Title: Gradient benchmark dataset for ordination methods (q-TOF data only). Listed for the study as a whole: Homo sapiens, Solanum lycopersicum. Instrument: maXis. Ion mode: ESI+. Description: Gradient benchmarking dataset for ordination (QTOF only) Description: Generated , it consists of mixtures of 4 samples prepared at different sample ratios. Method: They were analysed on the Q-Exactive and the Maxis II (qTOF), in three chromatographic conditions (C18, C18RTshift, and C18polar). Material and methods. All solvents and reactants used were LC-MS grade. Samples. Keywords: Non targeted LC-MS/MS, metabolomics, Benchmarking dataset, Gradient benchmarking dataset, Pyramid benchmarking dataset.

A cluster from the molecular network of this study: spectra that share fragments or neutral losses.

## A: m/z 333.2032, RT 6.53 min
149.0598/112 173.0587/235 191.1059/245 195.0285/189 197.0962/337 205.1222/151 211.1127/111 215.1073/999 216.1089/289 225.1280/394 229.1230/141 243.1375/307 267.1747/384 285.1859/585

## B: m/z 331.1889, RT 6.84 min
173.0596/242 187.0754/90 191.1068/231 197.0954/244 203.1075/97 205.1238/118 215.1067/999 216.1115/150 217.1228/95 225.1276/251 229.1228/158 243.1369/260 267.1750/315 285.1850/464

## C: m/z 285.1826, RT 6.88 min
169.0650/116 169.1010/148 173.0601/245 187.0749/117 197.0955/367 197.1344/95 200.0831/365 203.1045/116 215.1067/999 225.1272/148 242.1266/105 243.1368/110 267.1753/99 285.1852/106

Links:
A vs B: delta m/z 2.0143, +H2
B vs C: delta m/z 46.0063, +CH2O2

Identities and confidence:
B: [M+H]+ of carnosol (C20H26O4); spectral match. O1C(=O)C23CCCC(C)(C)C2CC1c1cc(C(C)C)c(O)c(O)c13
A: analog of B with +H2: C20H28O4 as [M+H]+ (level 3). Most simply two more hydrogens (a reduced form), position undetermined.
C: The ion is C19H25O2+. Possibly formed in the source.
